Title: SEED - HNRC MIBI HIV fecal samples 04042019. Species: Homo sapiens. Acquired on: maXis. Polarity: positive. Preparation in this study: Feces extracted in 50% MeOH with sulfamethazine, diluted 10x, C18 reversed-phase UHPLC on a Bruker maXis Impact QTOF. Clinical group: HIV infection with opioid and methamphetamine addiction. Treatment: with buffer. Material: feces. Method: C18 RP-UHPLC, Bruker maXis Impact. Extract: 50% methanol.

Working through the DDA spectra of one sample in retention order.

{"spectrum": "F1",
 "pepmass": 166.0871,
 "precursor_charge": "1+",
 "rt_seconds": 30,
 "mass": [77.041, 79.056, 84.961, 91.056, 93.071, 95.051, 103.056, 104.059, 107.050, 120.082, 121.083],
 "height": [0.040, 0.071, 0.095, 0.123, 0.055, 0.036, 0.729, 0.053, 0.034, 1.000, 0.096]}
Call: Neutral formula C9H11NO2 ([M+H]+); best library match Phenylalanine, SMILES NC(Cc1ccccc1)C(=O)O.
Assigned peaks: 120.082: C8H10N+ phenylalanine immonium; 107.050: C7H7O+; 103.056: C8H7+; 93.071: C7H9+ (*Cc1ccccc1)

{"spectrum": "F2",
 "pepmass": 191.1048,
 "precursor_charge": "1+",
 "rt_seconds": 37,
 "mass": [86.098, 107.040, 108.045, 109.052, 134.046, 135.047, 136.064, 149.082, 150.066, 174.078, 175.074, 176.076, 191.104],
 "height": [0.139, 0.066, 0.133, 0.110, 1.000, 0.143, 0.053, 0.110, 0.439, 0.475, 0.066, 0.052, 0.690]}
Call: Ion C8H11N6+, likely [M+H]+ of C8H10N6; structure open. Estimated probability 0.97.
Possible structures for C8H10N6 [M+H]+ (probability): 28% 6-N-cyclopropyl-7H-purine-2,6-diamine, Nc1nc(NC2CC2)c2[nH]cnc2n1; 72% something else
Assigned peaks: 191.104: C8H11N6+ precursor; 175.074: C7H7N6+; 174.078: C8H8N5+; 134.046: C5H4N5+; 109.052: C4H5N4+

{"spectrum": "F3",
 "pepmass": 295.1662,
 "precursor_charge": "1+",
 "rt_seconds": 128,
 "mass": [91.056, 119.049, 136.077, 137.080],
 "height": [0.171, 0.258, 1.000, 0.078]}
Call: Putatively H-Tyr-Leu-OH (C15H22N2O4, [M+H]+): c1cc(CC(N)C(=O)NC(CC(C)C)C(=O)O)ccc1O The isomer H-Tyr-Ile-OH (CCC(C)C(NC(=O)C(N)Cc1ccc(O)cc1)C(=O)O) fits about as well. Compound class: Organic acids and derivatives / Carboxylic acids and derivatives.
Assigned peaks: 136.077: C8H10NO+; 119.049: C8H7O+

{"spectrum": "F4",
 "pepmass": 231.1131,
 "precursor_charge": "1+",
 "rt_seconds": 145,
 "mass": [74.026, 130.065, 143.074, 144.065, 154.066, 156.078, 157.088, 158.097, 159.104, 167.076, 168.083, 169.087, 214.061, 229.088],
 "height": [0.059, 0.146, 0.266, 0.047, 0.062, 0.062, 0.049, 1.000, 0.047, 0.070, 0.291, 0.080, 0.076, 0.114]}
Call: C13H14N2O2, seen as [M+H]+. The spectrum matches Tetrahydroharman-3-carboxylic acid, CC1NC(C(=O)O)Cc2c1[nH]c1ccccc21 (MSI level 2). Class: Alkaloids and derivatives > Harmala alkaloids.
Assigned peaks: 168.083: C12H10N+; 158.097: C11H12N+; 154.066: C11H8N+; 143.074: C10H9N+•; 130.065: C9H8N+ indolylmethyl (quinolinium)

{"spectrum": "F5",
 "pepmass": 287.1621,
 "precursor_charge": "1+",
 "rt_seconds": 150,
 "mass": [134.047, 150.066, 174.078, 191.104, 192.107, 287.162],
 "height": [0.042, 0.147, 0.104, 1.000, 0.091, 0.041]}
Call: Putatively abacavir (C14H18N6O, [M+H]+): n1cn(C2C=CC(CO)C2)c2nc(N)nc(NC3CC3)c12. (Nucleoside and nucleotide analogues).
Assigned peaks: 287.162: C14H19N6O+ precursor; 191.104: C8H11N6+ (*n1cnc2c(NC3CC3)nc(N)nc21); 174.078: C8H8N5+; 134.047: C5H4N5+

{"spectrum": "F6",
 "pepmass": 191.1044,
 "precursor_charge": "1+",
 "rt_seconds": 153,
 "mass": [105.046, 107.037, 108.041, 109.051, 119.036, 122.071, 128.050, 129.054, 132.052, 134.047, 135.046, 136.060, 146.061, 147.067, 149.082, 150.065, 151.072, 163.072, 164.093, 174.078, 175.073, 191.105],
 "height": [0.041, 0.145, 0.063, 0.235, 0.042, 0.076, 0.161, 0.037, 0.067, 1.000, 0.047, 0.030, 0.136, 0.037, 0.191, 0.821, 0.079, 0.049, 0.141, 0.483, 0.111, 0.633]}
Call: Ion C8H11N6+, likely [M+H]+ of C8H10N6; structure open. Estimated probability 0.99.
Possible structures for C8H10N6 [M+H]+ (probability): 47% 6-N-cyclopropyl-7H-purine-2,6-diamine, Nc1nc(NC2CC2)c2[nH]cnc2n1; 53% something else
Assigned peaks: 191.105: C8H11N6+ precursor; 175.073: C7H7N6+; 174.078: C8H8N5+; 134.047: C5H4N5+; 122.071: C6H8N3+; 119.036: C5H3N4+; 109.051: C4H5N4+; 105.046: C6H5N2+

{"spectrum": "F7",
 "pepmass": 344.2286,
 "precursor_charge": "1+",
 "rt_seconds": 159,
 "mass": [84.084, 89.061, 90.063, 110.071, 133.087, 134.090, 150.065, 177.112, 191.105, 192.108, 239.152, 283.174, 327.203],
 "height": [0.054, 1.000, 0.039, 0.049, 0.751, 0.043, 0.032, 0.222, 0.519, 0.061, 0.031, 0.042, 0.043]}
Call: [M+NH4]+ of C14H30O8: heptaethylene glycol, OCCOCCOCCOCCOCCOCCOCCO. Class: Organooxygen compounds. Estimated probability 0.91.
Possible structures for C14H30O8 [M+NH4]+ (probability): 91% heptaethylene glycol, OCCOCCOCCOCCOCCOCCOCCO; 9% something else
Assigned peaks: 327.203: C14H31O8+; 177.112: C8H17O4+ (*CCOCCOCCOCCO); 89.061: C4H9O2+ (*CCOCCO)

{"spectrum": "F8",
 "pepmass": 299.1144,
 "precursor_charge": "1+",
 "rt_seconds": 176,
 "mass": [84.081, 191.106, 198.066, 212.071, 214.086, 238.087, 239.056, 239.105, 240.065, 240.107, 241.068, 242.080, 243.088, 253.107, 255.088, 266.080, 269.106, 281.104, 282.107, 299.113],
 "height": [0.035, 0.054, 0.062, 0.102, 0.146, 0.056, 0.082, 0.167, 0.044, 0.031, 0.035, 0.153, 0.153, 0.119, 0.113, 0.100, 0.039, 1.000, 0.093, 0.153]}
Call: Ion C15H15N4O3+, likely [M+H]+ of C15H14N4O3; structure open. Estimated probability 0.93.
Possible structures for C15H14N4O3 [M+H]+ (probability): 7% Cc1ccnc2c1NC(=O)c1cc(O)cnc1N2C1CC1O (in silico); 5% Cc1c(O)cnc2c1NC(=O)c1cccnc1N2C1CC1O (in silico); 88% something else
Assigned peaks: 299.113: C15H15N4O3+ precursor; 281.104: C15H13N4O2+; 266.080: C14H10N4O2+•; 255.088: C13H11N4O2+; 243.088: C12H11N4O2+; 242.080: C12H10N4O2+•; 239.105: C14H13N3O+•; 239.056: C12H7N4O2+; 214.086: C11H10N4O+•; 198.066: C11H8N3O+

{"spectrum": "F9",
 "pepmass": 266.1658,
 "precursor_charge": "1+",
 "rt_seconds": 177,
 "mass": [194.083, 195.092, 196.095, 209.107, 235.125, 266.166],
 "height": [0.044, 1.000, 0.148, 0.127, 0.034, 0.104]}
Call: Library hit: Mirtazapine; C17H19N3; [M+H]+; CN1CCN2c3ncccc3Cc3ccccc3C2C1. Stereochemistry is not determined. (Piperazinoazepines).
Assigned peaks: 266.166: C17H20N3+ precursor; 235.125: C16H15N2+; 195.092: C13H11N2+

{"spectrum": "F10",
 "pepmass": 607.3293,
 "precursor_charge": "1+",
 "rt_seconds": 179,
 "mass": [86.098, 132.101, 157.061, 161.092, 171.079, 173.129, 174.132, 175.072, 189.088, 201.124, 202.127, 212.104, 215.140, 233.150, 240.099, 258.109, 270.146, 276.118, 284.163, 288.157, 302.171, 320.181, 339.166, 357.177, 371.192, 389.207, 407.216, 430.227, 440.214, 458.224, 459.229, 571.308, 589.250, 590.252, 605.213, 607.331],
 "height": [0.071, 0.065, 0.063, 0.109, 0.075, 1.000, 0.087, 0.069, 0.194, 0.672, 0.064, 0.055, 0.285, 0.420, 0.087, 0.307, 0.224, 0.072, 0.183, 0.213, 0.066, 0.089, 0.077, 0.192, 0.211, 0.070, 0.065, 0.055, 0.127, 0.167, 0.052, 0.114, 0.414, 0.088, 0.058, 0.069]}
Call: Ion C25H47N6O11+, likely [M+H]+ of C25H46N6O11; structure open. Class: Carboxylic acids and derivatives. Estimated probability 0.99.
Assigned peaks: 607.331: C25H47N6O11+ precursor; 440.214: C18H34NO11+; 407.216: C16H31N4O8+; 288.157: C12H22N3O5+; 284.163: C13H22N3O4+; 276.118: C5H18N5O8+; 270.146: C12H20N3O4+; 240.099: C10H14N3O4+; 233.150: C10H21N2O4+; 215.140: C10H19N2O3+; 212.104: C9H14N3O3+; 201.124: C9H17N2O3+; 189.088: C7H13N2O4+; 175.072: C6H11N2O4+; 173.129: C8H17N2O2+; 161.092: C6H13N2O3+; 157.061: C6H9N2O3+

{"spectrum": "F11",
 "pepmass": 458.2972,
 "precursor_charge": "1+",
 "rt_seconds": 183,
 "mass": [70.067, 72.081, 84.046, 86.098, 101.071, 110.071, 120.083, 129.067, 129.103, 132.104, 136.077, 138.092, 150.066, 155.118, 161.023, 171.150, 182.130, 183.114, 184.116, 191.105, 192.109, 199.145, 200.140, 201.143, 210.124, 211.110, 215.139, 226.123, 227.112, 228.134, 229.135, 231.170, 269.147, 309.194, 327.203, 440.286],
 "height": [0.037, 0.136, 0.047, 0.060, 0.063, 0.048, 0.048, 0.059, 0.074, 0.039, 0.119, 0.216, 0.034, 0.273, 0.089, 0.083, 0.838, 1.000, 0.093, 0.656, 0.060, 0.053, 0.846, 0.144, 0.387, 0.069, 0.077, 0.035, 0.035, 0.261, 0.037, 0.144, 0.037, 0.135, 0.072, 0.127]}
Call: Ion C21H40N5O6+, likely [M+H]+ of C21H39N5O6; structure open. Estimated probability 0.97.
Possible structures for C21H39N5O6 [M+H]+ (probability): 11% CC(C)CC(NC(=O)C(NC(=O)C(NC(=O)C(N)CCC(N)=O)C(C)C)C(C)C)C(=O)O (in silico); 7% CCC(C)C(NC(=O)C(NC(=O)C(NC(=O)C(N)CCC(N)=O)C(C)C)C(C)C)C(=O)O (in silico); 82% something else
Assigned peaks: 327.203: C15H27N4O4+; 309.194: C15H25N4O3+; 215.139: C10H19N2O3+; 211.110: C10H15N2O3+; 210.124: C10H16N3O2+; 200.140: C9H18N3O2+; 199.145: C10H19N2O2+; 191.105: C10H13N3O+•; 183.114: C9H15N2O2+; 182.130: C9H16N3O+; 171.150: C9H19N2O+; 155.118: C8H15N2O+; 138.092: C8H12NO+; 136.077: C8H10NO+; 129.103: C6H13N2O+; 129.067: C5H9N2O2+; 110.071: C5H8N3+; 101.071: C4H9N2O+; 86.098: C5H12N+; 72.081: C4H10N+

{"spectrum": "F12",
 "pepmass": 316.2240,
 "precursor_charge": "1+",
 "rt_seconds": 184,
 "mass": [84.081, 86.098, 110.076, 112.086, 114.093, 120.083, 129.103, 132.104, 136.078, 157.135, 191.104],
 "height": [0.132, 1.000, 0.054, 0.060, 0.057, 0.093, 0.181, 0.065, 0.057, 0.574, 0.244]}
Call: Ion C15H30N3O4+, likely [M+H]+ of C15H29N3O4; structure open. Estimated probability 0.94.
Possible structures for C15H29N3O4 [M+H]+ (probability): 8% Ala-Ile-Ile, CCC(C)C(NC(=O)C(NC(=O)C(C)N)C(C)CC)C(=O)O; 6% Ala-Ile-Leu, CCC(C)C(NC(=O)C(C)N)C(=O)NC(CC(C)C)C(=O)O; 5% Ala-Leu-Ile, CCC(C)C(NC(=O)C(CC(C)C)NC(=O)C(C)N)C(=O)O; 3% Ala-Leu-Leu, CC(C)CC(NC(=O)C(CC(C)C)NC(=O)C(C)N)C(=O)O; 78% something else
Assigned peaks: 191.104: C7H15N2O4+; 157.135: C8H17N2O+; 129.103: C6H13N2O+; 114.093: C6H12NO+; 86.098: C5H12N+; 84.081: C5H10N+
